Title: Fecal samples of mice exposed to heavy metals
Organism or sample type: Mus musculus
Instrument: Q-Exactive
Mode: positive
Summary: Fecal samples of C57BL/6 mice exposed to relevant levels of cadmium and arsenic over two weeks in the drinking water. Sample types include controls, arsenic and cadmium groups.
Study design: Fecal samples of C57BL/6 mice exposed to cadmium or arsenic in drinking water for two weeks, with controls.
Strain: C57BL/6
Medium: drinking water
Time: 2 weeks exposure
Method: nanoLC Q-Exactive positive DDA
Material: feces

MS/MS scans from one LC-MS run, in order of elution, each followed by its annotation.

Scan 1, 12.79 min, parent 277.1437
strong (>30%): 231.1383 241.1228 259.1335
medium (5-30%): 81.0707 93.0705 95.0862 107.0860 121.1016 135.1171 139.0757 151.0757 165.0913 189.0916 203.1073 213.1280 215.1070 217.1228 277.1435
The ion is C16H21O4+. Estimated probability 0.99.
Annotated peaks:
  81.0707 = C6H9+
  93.0705 = C7H9+
  95.0862 = C7H11+
  107.0860 = C8H11+
  121.1016 = C9H13+
  135.1171 = C10H15+
  139.0757 = C8H11O2+
  151.0757 = C9H11O2+
  165.0913 = C10H13O2+
  189.0916 = C12H13O2+ loss of C4H8O2
  203.1073 = C13H15O2+ loss of C3H6O2
  213.1280 = C15H17O+ loss of CH2O2 + H2O
  215.1070 = C14H15O2+ loss of C2H6O2
  217.1228 = C14H17O2+ loss of C2H4O2
  231.1383 = C15H19O2+ loss of CH2O2
  241.1228 = C16H17O2+ loss of 2 H2O
  259.1335 = C16H19O3+ loss of H2O
  277.1435 = C16H21O4+ precursor

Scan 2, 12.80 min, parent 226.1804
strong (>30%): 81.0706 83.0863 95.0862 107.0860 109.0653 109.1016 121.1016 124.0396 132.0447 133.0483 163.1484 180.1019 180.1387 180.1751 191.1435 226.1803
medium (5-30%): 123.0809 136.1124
The ion is C13H24NO2+. Estimated probability 0.99.
Annotated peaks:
  81.0706 = C6H9+
  83.0863 = C6H11+
  95.0862 = C7H11+
  107.0860 = C8H11+
  109.0653 = C7H9O+
  109.1016 = C8H13+
  121.1016 = C9H13+
  123.0809 = C8H11O+
  136.1124 = C9H14N+ loss of C4H10O2
  163.1484 = C12H19+ loss of CH5NO2
  180.1387 = C11H18NO+ loss of C2H6O
  180.1751 = C12H22N+ loss of CH2O2
  191.1435 = C13H19O+ loss of H2O + NH3
  226.1803 = C13H24NO2+ precursor

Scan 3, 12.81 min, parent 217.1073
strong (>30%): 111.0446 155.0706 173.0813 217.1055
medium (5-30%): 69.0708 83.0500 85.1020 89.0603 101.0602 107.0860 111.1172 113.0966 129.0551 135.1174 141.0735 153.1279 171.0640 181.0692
The ion is C10H17O5+. Estimated probability 0.99.
Chance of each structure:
  Lactone G (AA-DEG), O=C1CCCCC(=O)OCCOCCO1 as [M+H]+, p=30%
  bis(2-hydroxyethyl) hexanedioate, O=C(CCCCC(=O)OCCO)OCCO as [M+H-H2O]+, p=10%
  6-[2-(2-hydroxyethoxy)ethoxy]-6-oxohexanoic acid, O=C(O)CCCCC(=O)OCCOCCO as [M+H-H2O]+, p=9%
  other, p=51%
Annotated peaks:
  69.0708 = C5H9+
  83.0500 = C5H7O+
  85.1020 = C6H13+
  89.0603 = C4H9O2+
  101.0602 = C5H9O2+
  107.0860 = C8H11+
  111.0446 = C6H7O2+
  111.1172 = C8H15+
  113.0966 = C7H13O+
  129.0551 = C6H9O3+ loss of C4H8O2
  155.0706 = C8H11O3+ loss of C2H6O2
  173.0813 = C8H13O4+ loss of C2H4O
  217.1055 = C10H17O5+ precursor

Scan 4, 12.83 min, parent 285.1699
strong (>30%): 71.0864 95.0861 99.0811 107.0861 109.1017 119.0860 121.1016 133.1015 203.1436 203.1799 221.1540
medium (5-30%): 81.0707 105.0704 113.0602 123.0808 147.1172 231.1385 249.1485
Likely formula C15H24O5 ([M+H]+, ion C15H25O5+). Estimated probability 0.79.
Annotated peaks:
  71.0864 = C5H11+
  81.0707 = C6H9+
  95.0861 = C7H11+
  99.0811 = C6H11O+
  105.0704 = C8H9+
  107.0861 = C8H11+
  109.1017 = C8H13+
  113.0602 = C6H9O2+
  119.0860 = C9H11+
  121.1016 = C9H13+
  123.0808 = C8H11O+
  133.1015 = C10H13+
  147.1172 = C11H15+
  203.1436 = C14H19O+ loss of CH6O4
  221.1540 = C14H21O2+ loss of CH2O2 + H2O
  231.1385 = C15H19O2+ loss of 3 H2O
  249.1485 = C15H21O3+ loss of 2 H2O

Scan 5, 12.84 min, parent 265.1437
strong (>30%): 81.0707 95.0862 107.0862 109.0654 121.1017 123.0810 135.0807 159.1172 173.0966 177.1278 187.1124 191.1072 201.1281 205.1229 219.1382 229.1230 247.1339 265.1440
The ion is C15H21O4+. Estimated probability 1.00.
Annotated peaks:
  81.0707 = C6H9+
  95.0862 = C7H11+
  107.0862 = C8H11+
  109.0654 = C7H9O+
  121.1017 = C9H13+
  123.0810 = C8H11O+
  135.0807 = C9H11O+
  159.1172 = C12H15+
  173.0966 = C12H13O+ loss of C3H8O3
  177.1278 = C12H17O+ loss of C3H4O3
  187.1124 = C13H15O+ loss of C2H6O3
  191.1072 = C12H15O2+ loss of C3H6O2
  201.1281 = C14H17O+ loss of CH2O2 + H2O
  205.1229 = C13H17O2+ loss of C2H4O2
  219.1382 = C14H19O2+ loss of CH2O2
  229.1230 = C15H17O2+ loss of 2 H2O
  247.1339 = C15H19O3+ loss of H2O
  265.1440 = C15H21O4+ precursor

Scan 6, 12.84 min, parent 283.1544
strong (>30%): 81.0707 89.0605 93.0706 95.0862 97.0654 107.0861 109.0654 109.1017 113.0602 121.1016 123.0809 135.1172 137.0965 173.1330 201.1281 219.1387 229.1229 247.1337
The ion is C15H23O5+. Estimated probability 1.00.
Annotated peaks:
  81.0707 = C6H9+
  89.0605 = C4H9O2+
  93.0706 = C7H9+
  95.0862 = C7H11+
  97.0654 = C6H9O+
  107.0861 = C8H11+
  109.0654 = C7H9O+
  109.1017 = C8H13+
  113.0602 = C6H9O2+
  121.1016 = C9H13+
  123.0809 = C8H11O+
  135.1172 = C10H15+
  137.0965 = C9H13O+
  173.1330 = C13H17+
  201.1281 = C14H17O+ loss of CH6O4
  219.1387 = C14H19O2+ loss of CH2O2 + H2O
  229.1229 = C15H17O2+ loss of 3 H2O
  247.1337 = C15H19O3+ loss of 2 H2O

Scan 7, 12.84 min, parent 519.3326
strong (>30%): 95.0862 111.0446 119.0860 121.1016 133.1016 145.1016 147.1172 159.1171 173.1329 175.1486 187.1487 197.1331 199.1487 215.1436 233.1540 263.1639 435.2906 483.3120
Tentative composition C30H47O7+. Estimated probability 0.88.
Annotated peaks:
  95.0862 = C7H11+
  111.0446 = C6H7O2+
  119.0860 = C9H11+
  121.1016 = C9H13+
  133.1016 = C10H13+
  145.1016 = C11H13+
  147.1172 = C11H15+
  159.1171 = C12H15+
  173.1329 = C13H17+
  175.1486 = C13H19+
  187.1487 = C14H19+
  197.1331 = C15H17+
  199.1487 = C15H19+
  215.1436 = C15H19O+
  233.1540 = C15H21O2+
  435.2906 = C29H39O3+ loss of CH8O4
  483.3120 = C30H43O5+ loss of 2 H2O

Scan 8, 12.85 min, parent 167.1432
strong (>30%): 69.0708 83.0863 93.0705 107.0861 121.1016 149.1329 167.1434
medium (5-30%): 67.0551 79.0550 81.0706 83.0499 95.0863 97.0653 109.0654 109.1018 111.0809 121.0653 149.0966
The ion is C11H19O+. Estimated probability 1.00.
Annotated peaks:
  67.0551 = C5H7+
  69.0708 = C5H9+ loss of C6H10O
  79.0550 = C6H7+ loss of C5H12O
  81.0706 = C6H9+ loss of C5H10O
  83.0499 = C5H7O+ loss of C6H12
  83.0863 = C6H11+ loss of C5H8O
  93.0705 = C7H9+ loss of C4H10O
  95.0863 = C7H11+ loss of C4H8O
  97.0653 = C6H9O+ loss of C5H10
  107.0861 = C8H11+ loss of C3H8O
  109.0654 = C7H9O+ loss of C4H10
  109.1018 = C8H13+ loss of C3H6O
  111.0809 = C7H11O+ loss of C4H8
  121.1016 = C9H13+ loss of C2H6O
  149.1329 = C11H17+ loss of H2O
  167.1434 = C11H19O+ precursor

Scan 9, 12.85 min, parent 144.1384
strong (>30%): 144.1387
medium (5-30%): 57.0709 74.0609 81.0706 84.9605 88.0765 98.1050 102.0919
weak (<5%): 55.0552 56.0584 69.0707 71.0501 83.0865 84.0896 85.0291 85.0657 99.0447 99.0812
Likely formula C8H17NO ([M+H]+, ion C8H18NO+). Estimated probability 0.95.
Chance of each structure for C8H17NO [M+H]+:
  Octanamide, CCCCCCCC(N)=O, p=38%
  other, p=62%
Annotated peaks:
  55.0552 = C4H7+ loss of C4H11NO
  57.0709 = C4H9+ loss of C4H9NO
  69.0707 = C5H9+ loss of C3H9NO
  71.0501 = C4H7O+ loss of C4H11N
  74.0609 = C3H8NO+ loss of C5H10
  81.0706 = C6H9+ loss of C2H9NO
  83.0865 = C6H11+ loss of C2H7NO
  85.0657 = C5H9O+ loss of C3H9N
  88.0765 = C4H10NO+ loss of C4H8
  99.0812 = C6H11O+ loss of C2H7N
  102.0919 = C5H12NO+ loss of C3H6
  144.1387 = C8H18NO+ precursor

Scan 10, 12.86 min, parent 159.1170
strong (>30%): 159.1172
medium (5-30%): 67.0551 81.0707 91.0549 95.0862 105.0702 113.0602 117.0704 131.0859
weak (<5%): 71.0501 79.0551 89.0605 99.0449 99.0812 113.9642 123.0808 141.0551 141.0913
The ion is C12H15+. Estimated probability 0.97.
Annotated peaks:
  67.0551 = C5H7+ loss of C7H8
  79.0551 = C6H7+ loss of C6H8
  81.0707 = C6H9+ loss of C6H6
  91.0549 = C7H7+ loss of C5H8
  95.0862 = C7H11+ loss of C5H4
  105.0702 = C8H9+ loss of C4H6
  117.0704 = C9H9+ loss of C3H6
  131.0859 = C10H11+ loss of C2H4
  159.1172 = C12H15+ precursor

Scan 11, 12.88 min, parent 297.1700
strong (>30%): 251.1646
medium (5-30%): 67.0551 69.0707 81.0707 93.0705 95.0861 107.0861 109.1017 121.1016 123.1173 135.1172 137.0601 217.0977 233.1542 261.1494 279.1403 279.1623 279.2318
The ion is C16H25O5+. Estimated probability 0.94.
Annotated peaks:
  67.0551 = C5H7+
  69.0707 = C5H9+
  81.0707 = C6H9+
  93.0705 = C7H9+
  95.0861 = C7H11+
  107.0861 = C8H11+
  109.1017 = C8H13+
  121.1016 = C9H13+
  123.1173 = C9H15+
  135.1172 = C10H15+
  137.0601 = C8H9O2+
  233.1542 = C15H21O2+ loss of CH2O2 + H2O
  251.1646 = C15H23O3+ loss of CH2O2
  261.1494 = C16H21O3+ loss of 2 H2O

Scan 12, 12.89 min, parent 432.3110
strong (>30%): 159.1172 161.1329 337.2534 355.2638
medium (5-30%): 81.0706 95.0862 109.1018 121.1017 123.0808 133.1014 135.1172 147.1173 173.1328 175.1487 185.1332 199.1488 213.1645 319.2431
The ion is C26H42NO4+. Estimated probability 0.97.
Annotated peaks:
  81.0706 = C6H9+
  95.0862 = C7H11+
  109.1018 = C8H13+
  121.1017 = C9H13+
  123.0808 = C8H11O+
  133.1014 = C10H13+
  135.1172 = C10H15+
  147.1173 = C11H15+
  159.1172 = C12H15+
  161.1329 = C12H17+
  173.1328 = C13H17+
  175.1487 = C13H19+
  185.1332 = C14H17+
  199.1488 = C15H19+
  213.1645 = C16H21+
  319.2431 = C24H31+
  337.2534 = C24H33O+ loss of C2H9NO3
  355.2638 = C24H35O2+ loss of C2H7NO2

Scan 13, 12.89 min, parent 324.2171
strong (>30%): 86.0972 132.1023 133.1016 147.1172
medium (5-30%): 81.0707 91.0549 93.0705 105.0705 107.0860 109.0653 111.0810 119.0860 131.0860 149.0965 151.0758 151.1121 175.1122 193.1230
[M+H]+ of C18H29NO4. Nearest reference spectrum JA-L-Ile, O=C1CCC(CC(=O)NC(C(=O)O)C(C)CC)C1CC=CCC; the fit is partial, so an isomer is as likely.
Annotated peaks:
  81.0707 = C6H9+
  86.0972 = C5H12N+
  91.0549 = C7H7+
  93.0705 = C7H9+
  105.0705 = C8H9+
  107.0860 = C8H11+
  109.0653 = C7H9O+
  111.0810 = C7H11O+
  119.0860 = C9H11+
  131.0860 = C10H11+
  132.1023 = C6H14NO2+
  133.1016 = C10H13+
  147.1172 = C11H15+
  149.0965 = C10H13O+
  151.1121 = C10H15O+
  175.1122 = C12H15O+
  193.1230 = C12H17O2+

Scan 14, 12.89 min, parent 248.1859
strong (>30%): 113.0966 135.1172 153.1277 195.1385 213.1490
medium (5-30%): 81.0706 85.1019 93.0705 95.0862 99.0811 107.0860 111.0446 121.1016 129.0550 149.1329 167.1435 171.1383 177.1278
Likely formula C12H22O4 ([M+NH4]+, ion C12H26NO4+). Estimated probability 0.99.
Annotated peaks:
  81.0706 = C6H9+
  85.1019 = C6H13+
  93.0705 = C7H9+
  95.0862 = C7H11+
  99.0811 = C6H11O+
  107.0860 = C8H11+
  111.0446 = C6H7O2+
  113.0966 = C7H13O+
  121.1016 = C9H13+
  129.0550 = C6H9O3+
  135.1172 = C10H15+
  149.1329 = C11H17+ loss of CH9NO4
  153.1277 = C10H17O+ loss of C2H9NO3
  167.1435 = C11H19O+ loss of CH7NO3
  171.1383 = C10H19O2+ loss of C2H7NO2
  177.1278 = C12H17O+ loss of H9NO3
  195.1385 = C12H19O2+ loss of 2 H2O + NH3
  213.1490 = C12H21O3+ loss of H2O + NH3

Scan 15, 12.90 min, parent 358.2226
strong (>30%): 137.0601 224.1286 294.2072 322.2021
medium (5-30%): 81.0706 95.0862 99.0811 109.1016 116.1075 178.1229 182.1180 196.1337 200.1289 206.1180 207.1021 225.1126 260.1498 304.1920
The ion is C18H32NO6+. Estimated probability 0.96.
Annotated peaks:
  81.0706 = C6H9+
  95.0862 = C7H11+
  99.0811 = C6H11O+
  109.1016 = C8H13+
  116.1075 = C6H14NO+
  137.0601 = C8H9O2+
  178.1229 = C11H16NO+
  182.1180 = C10H16NO2+
  196.1337 = C11H18NO2+
  200.1289 = C10H18NO3+
  224.1286 = C12H18NO3+
  225.1126 = C12H17O4+
  260.1498 = C12H22NO5+ loss of C6H10O
  294.2072 = C17H28NO3+ loss of CH2O2 + H2O
  304.1920 = C18H26NO3+ loss of 3 H2O
  322.2021 = C18H28NO4+ loss of 2 H2O

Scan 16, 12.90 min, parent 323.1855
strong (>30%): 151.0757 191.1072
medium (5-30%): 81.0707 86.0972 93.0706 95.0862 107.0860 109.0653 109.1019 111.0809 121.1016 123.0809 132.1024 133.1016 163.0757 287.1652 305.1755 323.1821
The ion is best explained as C18H27O5+.
Annotated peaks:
  81.0707 = C6H9+
  93.0706 = C7H9+
  95.0862 = C7H11+
  107.0860 = C8H11+
  109.0653 = C7H9O+
  109.1019 = C8H13+
  111.0809 = C7H11O+
  121.1016 = C9H13+
  123.0809 = C8H11O+
  133.1016 = C10H13+
  151.0757 = C9H11O2+
  163.0757 = C10H11O2+
  191.1072 = C12H15O2+
  287.1652 = C18H23O3+ loss of 2 H2O
  305.1755 = C18H25O4+ loss of H2O

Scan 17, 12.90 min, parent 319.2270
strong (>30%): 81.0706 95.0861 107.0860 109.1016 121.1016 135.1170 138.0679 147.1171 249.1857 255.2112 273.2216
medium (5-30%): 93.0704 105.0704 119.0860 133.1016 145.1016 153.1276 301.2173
The ion is C20H31O3+. Likely class: Prenol lipids. Estimated probability 1.00.
Annotated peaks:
  81.0706 = C6H9+
  93.0704 = C7H9+
  95.0861 = C7H11+
  105.0704 = C8H9+
  107.0860 = C8H11+
  109.1016 = C8H13+
  119.0860 = C9H11+
  121.1016 = C9H13+
  133.1016 = C10H13+
  135.1170 = C10H15+
  138.0679 = C8H10O2+•
  145.1016 = C11H13+
  147.1171 = C11H15+
  153.1276 = C10H17O+
  249.1857 = C16H25O2+ loss of C4H6O
  255.2112 = C19H27+ loss of CH2O2 + H2O
  273.2216 = C19H29O+ loss of CH2O2
  301.2173 = C20H29O2+ loss of H2O

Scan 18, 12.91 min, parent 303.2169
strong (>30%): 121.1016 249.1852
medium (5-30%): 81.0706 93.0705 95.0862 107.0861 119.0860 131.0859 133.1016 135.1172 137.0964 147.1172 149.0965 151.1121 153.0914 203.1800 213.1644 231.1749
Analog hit: 13,14-dihydro Prostaglandin F1-alpha | CCCCCC(O)CCC1C(O)CC(O)C1CCCCCCC(=O)O | [M+H]+ | delta -56.0626 | -C4H8. (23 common, 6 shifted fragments) Ion C16H31O5+, neutral C16H30O5. Treat the relationship as a lead only.
Annotated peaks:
  81.0706 = C6H9+
  93.0705 = C7H9+
  95.0862 = C7H11+
  107.0861 = C8H11+
  119.0860 = C9H11+
  121.1016 = C9H13+
  131.0859 = C10H11+
  133.1016 = C10H13+
  135.1172 = C10H15+
  147.1172 = C11H15+
  213.1644 = C16H21+ loss of H10O5
  231.1749 = C16H23O+ loss of H8O4
  249.1852 = C16H25O2+ loss of 3 H2O

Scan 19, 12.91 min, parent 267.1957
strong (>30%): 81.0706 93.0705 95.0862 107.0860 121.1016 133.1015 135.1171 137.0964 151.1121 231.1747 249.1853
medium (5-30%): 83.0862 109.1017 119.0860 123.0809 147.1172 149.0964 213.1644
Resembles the [M+H-2H2O]+ spectrum of FA 18:2;O3 (m/z 293.2111); the precursor differs by -C2H2. 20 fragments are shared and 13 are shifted. That gives C16H27O3+. The formula is firmer than the structure.
Annotated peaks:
  81.0706 = C6H9+
  83.0862 = C6H11+
  93.0705 = C7H9+
  95.0862 = C7H11+
  107.0860 = C8H11+
  109.1017 = C8H13+
  119.0860 = C9H11+
  121.1016 = C9H13+
  123.0809 = C8H11O+
  133.1015 = C10H13+
  135.1171 = C10H15+
  137.0964 = C9H13O+
  147.1172 = C11H15+
  149.0964 = C10H13O+
  151.1121 = C10H15O+
  213.1644 = C16H21+ loss of 3 H2O
  231.1747 = C16H23O+ loss of 2 H2O
  249.1853 = C16H25O2+ loss of H2O

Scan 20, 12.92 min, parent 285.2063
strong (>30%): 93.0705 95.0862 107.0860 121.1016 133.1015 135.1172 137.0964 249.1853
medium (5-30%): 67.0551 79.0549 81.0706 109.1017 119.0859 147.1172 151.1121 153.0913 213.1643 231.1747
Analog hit: FA 18:2;O3 | [M+H-H2O]+ | delta -26.0157 | -C2H2. 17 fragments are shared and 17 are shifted. Ion formula C16H29O4+. The scaffold is a hypothesis.
Annotated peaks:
  67.0551 = C5H7+
  79.0549 = C6H7+
  81.0706 = C6H9+
  93.0705 = C7H9+
  95.0862 = C7H11+
  107.0860 = C8H11+
  109.1017 = C8H13+
  119.0859 = C9H11+
  121.1016 = C9H13+
  133.1015 = C10H13+
  135.1172 = C10H15+
  137.0964 = C9H13O+
  147.1172 = C11H15+
  151.1121 = C10H15O+
  213.1643 = C16H21+ loss of H8O4
  231.1747 = C16H23O+ loss of 3 H2O
  249.1853 = C16H25O2+ loss of 2 H2O

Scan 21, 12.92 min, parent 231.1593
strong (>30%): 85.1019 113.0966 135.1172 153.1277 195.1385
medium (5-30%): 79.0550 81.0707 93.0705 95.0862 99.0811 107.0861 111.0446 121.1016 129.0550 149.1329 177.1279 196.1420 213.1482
Likely formula C12H22O4 ([M+H]+, ion C12H23O4+). Estimated probability 0.98.
Annotated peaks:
  79.0550 = C6H7+
  81.0707 = C6H9+
  85.1019 = C6H13+
  93.0705 = C7H9+
  95.0862 = C7H11+
  99.0811 = C6H11O+
  107.0861 = C8H11+
  111.0446 = C6H7O2+
  113.0966 = C7H13O+
  121.1016 = C9H13+
  129.0550 = C6H9O3+
  135.1172 = C10H15+ loss of C2H8O4
  149.1329 = C11H17+ loss of CH6O4
  153.1277 = C10H17O+ loss of C2H6O3
  177.1279 = C12H17O+ loss of 3 H2O
  195.1385 = C12H19O2+ loss of 2 H2O

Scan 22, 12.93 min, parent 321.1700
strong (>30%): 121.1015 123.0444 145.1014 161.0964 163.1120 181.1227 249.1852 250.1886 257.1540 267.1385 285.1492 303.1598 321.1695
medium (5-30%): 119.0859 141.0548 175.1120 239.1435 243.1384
Likely formula C18H24O5 ([M+H]+, ion C18H25O5+). Estimated probability 0.93.
Annotated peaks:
  119.0859 = C9H11+
  121.1015 = C9H13+
  123.0444 = C7H7O2+
  141.0548 = C7H9O3+
  145.1014 = C11H13+
  161.0964 = C11H13O+
  163.1120 = C11H15O+
  175.1120 = C12H15O+
  181.1227 = C11H17O2+
  239.1435 = C17H19O+ loss of CH6O4
  243.1384 = C16H19O2+ loss of C2H6O3
  249.1852 = C16H25O2+ loss of C2O3
  257.1540 = C17H21O2+ loss of CH2O2 + H2O
  267.1385 = C18H19O2+ loss of 3 H2O
  285.1492 = C18H21O3+ loss of 2 H2O
  303.1598 = C18H23O4+ loss of H2O
  321.1695 = C18H25O5+ precursor

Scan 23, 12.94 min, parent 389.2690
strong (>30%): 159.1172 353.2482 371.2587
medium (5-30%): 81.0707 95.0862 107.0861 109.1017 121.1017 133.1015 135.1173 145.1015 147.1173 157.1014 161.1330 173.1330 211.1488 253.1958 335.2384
The ion is C24H37O4+. Likely class: Steroids and steroid derivatives. May be an in-source fragment. Estimated probability 1.00.
Annotated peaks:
  81.0707 = C6H9+
  95.0862 = C7H11+
  107.0861 = C8H11+
  109.1017 = C8H13+
  121.1017 = C9H13+
  133.1015 = C10H13+
  135.1173 = C10H15+
  145.1015 = C11H13+
  147.1173 = C11H15+
  157.1014 = C12H13+
  159.1172 = C12H15+
  161.1330 = C12H17+
  173.1330 = C13H17+
  211.1488 = C16H19+
  253.1958 = C19H25+
  335.2384 = C24H31O+ loss of 3 H2O
  353.2482 = C24H33O2+ loss of 2 H2O
  371.2587 = C24H35O3+ loss of H2O

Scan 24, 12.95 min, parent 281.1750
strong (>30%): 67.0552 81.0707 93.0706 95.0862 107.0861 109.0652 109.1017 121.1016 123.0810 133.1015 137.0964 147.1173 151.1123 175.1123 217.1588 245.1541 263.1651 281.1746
The ion is C16H25O4+. Estimated probability 1.00.
Annotated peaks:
  67.0552 = C5H7+
  81.0707 = C6H9+
  93.0706 = C7H9+
  95.0862 = C7H11+
  107.0861 = C8H11+
  109.0652 = C7H9O+
  109.1017 = C8H13+
  121.1016 = C9H13+
  123.0810 = C8H11O+
  133.1015 = C10H13+
  137.0964 = C9H13O+
  147.1173 = C11H15+
  151.1123 = C10H15O+
  175.1123 = C12H15O+
  217.1588 = C15H21O+ loss of CH2O2 + H2O
  245.1541 = C16H21O2+ loss of 2 H2O
  263.1651 = C16H23O3+ loss of H2O
  281.1746 = C16H25O4+ precursor

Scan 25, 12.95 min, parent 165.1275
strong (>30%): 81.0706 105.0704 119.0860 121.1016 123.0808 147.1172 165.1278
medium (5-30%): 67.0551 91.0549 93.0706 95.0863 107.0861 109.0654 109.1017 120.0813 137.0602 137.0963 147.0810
Precursor ion composition C11H17O+; no structure assigned.
Annotated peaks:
  67.0551 = C5H7+ loss of C6H10O
  81.0706 = C6H9+ loss of C5H8O
  91.0549 = C7H7+ loss of C4H10O
  93.0706 = C7H9+ loss of C4H8O
  95.0863 = C7H11+ loss of C4H6O
  105.0704 = C8H9+ loss of C3H8O
  107.0861 = C8H11+ loss of C3H6O
  109.0654 = C7H9O+ loss of C4H8
  109.1017 = C8H13+ loss of C3H4O
  119.0860 = C9H11+ loss of C2H6O
  121.1016 = C9H13+ loss of C2H4O
  123.0808 = C8H11O+ loss of C3H6
  137.0963 = C9H13O+ loss of C2H4
  147.1172 = C11H15+ loss of H2O
  165.1278 = C11H17O+ precursor

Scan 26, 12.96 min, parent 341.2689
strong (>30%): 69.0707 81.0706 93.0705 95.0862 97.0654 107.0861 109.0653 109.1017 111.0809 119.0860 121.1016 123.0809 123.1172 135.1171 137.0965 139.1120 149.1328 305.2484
The ion is C20H37O4+. Estimated probability 1.00.
Annotated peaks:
  69.0707 = C5H9+
  81.0706 = C6H9+
  93.0705 = C7H9+
  95.0862 = C7H11+
  97.0654 = C6H9O+
  107.0861 = C8H11+
  109.0653 = C7H9O+
  109.1017 = C8H13+
  111.0809 = C7H11O+
  119.0860 = C9H11+
  121.1016 = C9H13+
  123.0809 = C8H11O+
  123.1172 = C9H15+
  135.1171 = C10H15+
  137.0965 = C9H13O+
  139.1120 = C9H15O+
  149.1328 = C11H17+
  305.2484 = C20H33O2+ loss of 2 H2O

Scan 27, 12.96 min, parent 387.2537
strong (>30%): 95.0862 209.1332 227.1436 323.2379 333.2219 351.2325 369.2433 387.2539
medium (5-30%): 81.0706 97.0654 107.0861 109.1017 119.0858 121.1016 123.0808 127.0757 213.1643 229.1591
The ion is C24H35O4+. Estimated probability 0.99.
Annotated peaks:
  81.0706 = C6H9+
  95.0862 = C7H11+
  97.0654 = C6H9O+
  107.0861 = C8H11+
  109.1017 = C8H13+
  119.0858 = C9H11+
  121.1016 = C9H13+
  123.0808 = C8H11O+
  127.0757 = C7H11O2+
  209.1332 = C16H17+
  213.1643 = C16H21+
  227.1436 = C16H19O+
  229.1591 = C16H21O+
  323.2379 = C23H31O+ loss of CH2O2 + H2O
  333.2219 = C24H29O+ loss of 3 H2O
  351.2325 = C24H31O2+ loss of 2 H2O
  369.2433 = C24H33O3+ loss of H2O
  387.2539 = C24H35O4+ precursor

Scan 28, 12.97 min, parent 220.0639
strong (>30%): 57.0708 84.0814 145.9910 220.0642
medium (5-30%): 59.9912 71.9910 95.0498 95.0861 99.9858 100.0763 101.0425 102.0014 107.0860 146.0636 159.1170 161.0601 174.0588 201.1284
Likely formula C8H13NO4S ([M+H]+, ion C8H14NO4S+). Estimated probability 0.89.
Annotated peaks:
  57.0708 = C4H9+
  59.9912 = CH2NS+
  71.9910 = C2H2NS+
  84.0814 = C5H10N+
  95.0498 = C6H7O+
  95.0861 = C7H11+
  99.9858 = C3H2NOS+
  100.0763 = C5H10NO+
  101.0425 = C5H9S+
  102.0014 = C3H4NOS+
  107.0860 = C8H11+
  145.9910 = C4H4NO3S+ loss of C4H10O
  146.0636 = C6H12NOS+ loss of C2H2O3
  174.0588 = C7H12NO2S+ loss of CH2O2
  220.0642 = C8H14NO4S+ precursor

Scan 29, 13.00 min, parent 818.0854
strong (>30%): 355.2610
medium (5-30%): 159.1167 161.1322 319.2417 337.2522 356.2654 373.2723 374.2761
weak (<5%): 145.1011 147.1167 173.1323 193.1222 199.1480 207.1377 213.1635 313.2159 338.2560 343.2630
Unassigned.
